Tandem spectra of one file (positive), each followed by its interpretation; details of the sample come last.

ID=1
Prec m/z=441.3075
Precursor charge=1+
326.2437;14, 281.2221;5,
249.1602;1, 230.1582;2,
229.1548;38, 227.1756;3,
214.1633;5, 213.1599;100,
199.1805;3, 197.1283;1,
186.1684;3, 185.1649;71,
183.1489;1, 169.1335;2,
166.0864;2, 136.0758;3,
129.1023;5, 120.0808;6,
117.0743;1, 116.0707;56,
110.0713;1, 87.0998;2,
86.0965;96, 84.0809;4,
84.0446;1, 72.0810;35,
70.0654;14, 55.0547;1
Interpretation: Ion C22H41N4O5+, likely [M+H]+ of C22H40N4O5; structure open. It comes off at 2.2 min.

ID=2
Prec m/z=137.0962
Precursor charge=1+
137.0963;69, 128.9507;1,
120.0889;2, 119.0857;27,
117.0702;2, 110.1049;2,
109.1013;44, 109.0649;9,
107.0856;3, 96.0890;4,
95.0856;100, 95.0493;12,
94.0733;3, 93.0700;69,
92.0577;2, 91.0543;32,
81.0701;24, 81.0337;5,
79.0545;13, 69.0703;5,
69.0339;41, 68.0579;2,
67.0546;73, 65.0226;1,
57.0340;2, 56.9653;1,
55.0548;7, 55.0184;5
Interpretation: The ion is C9H13O+. It comes off at 2.2 min.

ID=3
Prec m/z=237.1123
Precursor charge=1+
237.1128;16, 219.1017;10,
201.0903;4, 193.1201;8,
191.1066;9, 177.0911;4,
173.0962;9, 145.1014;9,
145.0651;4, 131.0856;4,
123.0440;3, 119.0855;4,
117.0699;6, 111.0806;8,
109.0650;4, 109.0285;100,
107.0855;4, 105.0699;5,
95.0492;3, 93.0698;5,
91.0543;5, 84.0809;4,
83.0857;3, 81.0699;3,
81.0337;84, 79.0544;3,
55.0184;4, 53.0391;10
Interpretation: Peaks explained: 109.0285 C6H5O2+, 81.0337 C5H5O+, 53.0391 C4H5+. The ion is C13H17O4+. It comes off at 2.3 min.
Ranked candidates for C13H16O4 [M+H]+: O=Cc1ccc(COC(=O)C2CCCCC2)o1 (in silico) 0.09; [5-[(5-ethylfuran-2-yl)methoxymethyl]furan-2-yl]methanol, CCc1ccc(COCc2ccc(CO)o2)o1 0.04; not listed 0.87

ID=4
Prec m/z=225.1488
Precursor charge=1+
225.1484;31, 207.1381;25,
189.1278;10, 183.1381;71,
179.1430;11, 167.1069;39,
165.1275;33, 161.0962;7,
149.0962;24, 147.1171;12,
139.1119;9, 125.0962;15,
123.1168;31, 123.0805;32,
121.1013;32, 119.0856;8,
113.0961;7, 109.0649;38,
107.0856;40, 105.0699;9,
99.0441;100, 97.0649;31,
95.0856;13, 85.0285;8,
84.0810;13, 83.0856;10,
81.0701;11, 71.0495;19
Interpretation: Formula only (level 4): ion C13H21O3+; adduct uncertain. It comes off at 2.3 min.

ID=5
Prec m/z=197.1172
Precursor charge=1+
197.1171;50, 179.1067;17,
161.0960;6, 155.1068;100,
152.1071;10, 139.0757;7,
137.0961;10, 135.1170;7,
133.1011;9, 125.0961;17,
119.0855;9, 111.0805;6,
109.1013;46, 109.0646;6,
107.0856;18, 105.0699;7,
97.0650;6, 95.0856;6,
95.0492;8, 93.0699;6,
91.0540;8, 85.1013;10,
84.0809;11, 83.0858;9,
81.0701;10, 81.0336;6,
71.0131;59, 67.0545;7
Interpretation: Formula only (level 4): ion C11H17O3+; adduct uncertain. It comes off at 2.4 min.

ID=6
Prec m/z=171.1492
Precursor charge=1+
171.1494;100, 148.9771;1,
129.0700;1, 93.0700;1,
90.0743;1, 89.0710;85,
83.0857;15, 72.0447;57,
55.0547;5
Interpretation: Peaks explained: 89.0710 C3H9N2O+, 83.0857 C6H11+, 72.0447 C3H6NO+. Ion C9H19N2O+, likely [M+H]+ of C9H18N2O; structure open. It comes off at 2.4 min.
Ranked candidates for C9H18N2O [M+H]+: 3-Cyclohexyl-1,1-dimethylurea, CN(C)C(=O)NC1CCCCC1 0.28; not listed 0.72

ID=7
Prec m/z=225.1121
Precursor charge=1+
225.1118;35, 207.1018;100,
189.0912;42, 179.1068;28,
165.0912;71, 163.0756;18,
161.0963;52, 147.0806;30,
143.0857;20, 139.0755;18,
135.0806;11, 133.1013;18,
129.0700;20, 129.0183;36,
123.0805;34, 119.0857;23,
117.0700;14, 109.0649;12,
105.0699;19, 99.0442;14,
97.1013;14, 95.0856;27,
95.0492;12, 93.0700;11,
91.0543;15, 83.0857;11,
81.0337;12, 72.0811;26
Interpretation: The ion is C12H17O4+. It comes off at 2.5 min.

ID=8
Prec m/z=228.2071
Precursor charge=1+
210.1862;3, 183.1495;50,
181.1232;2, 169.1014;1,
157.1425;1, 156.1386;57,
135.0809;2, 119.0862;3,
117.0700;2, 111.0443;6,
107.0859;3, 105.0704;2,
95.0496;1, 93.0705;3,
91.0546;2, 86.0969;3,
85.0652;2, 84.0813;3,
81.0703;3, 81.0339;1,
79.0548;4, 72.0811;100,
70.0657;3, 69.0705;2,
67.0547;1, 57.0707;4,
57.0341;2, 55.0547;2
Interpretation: The ion is C12H26N3O+. It comes off at 2.5 min.

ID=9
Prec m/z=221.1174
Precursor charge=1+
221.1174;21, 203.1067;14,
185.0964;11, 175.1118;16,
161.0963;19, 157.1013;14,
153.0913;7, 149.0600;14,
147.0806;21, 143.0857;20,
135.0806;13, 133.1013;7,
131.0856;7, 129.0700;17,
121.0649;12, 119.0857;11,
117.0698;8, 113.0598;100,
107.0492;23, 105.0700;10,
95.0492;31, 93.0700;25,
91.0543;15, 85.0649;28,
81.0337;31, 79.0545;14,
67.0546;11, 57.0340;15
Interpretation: The ion is C13H17O3+. It comes off at 2.6 min.

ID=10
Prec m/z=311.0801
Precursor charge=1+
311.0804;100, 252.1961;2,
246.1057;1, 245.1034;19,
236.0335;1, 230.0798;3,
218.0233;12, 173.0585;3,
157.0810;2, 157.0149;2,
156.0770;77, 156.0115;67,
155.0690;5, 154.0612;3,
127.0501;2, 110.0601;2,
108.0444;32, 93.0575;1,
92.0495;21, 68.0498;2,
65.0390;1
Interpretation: Fragments: 156.0770 C6H10N3O2+, 156.0115 C6H6NO2S+, 108.0444 C6H6NO+, 92.0495 C6H6N+. Level 2: Sulfadimethoxine | C12H14N4O4S | [M+H]+ | COc1cc(NS(=O)(=O)c2ccc(N)cc2)nc(OC)n1 The spectrum does not separate it from Sulfadoxine (COc1ncnc(NS(=O)(=O)c2ccc(N)cc2)c1OC). Class: Benzenoids / Benzene and substituted derivatives. It comes off at 2.6 min.

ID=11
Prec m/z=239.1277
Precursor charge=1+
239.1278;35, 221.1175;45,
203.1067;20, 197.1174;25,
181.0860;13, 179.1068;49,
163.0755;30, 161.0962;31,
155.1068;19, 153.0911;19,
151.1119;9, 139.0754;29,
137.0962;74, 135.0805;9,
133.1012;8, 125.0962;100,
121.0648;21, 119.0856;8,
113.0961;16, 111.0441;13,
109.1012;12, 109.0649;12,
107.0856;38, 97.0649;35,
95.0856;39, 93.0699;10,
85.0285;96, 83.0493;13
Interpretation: The ion is C13H19O4+. It comes off at 2.6 min.

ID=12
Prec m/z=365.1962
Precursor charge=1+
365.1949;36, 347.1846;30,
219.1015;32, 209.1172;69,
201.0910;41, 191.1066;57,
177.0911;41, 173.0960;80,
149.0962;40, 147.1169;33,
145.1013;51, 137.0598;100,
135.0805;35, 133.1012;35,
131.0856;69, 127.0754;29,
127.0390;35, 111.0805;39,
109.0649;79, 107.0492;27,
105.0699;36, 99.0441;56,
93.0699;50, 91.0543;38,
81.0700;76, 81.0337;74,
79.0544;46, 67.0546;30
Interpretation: Main product ions: 173.0960 C12H13O+, 137.0598 C8H9O2+, 109.0649 C7H9O+, 81.0700 C6H9+. Ion C20H29O6+; neutral C20H28O6, RDBE 7; structure open. It comes off at 2.6 min.

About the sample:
Source given for the study: environmental samples
Instrument: Q Exactive
Preparation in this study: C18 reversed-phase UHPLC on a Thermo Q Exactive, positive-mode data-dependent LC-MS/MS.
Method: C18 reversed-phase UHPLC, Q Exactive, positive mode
Title: EMP 500 Metabolomics
Tags: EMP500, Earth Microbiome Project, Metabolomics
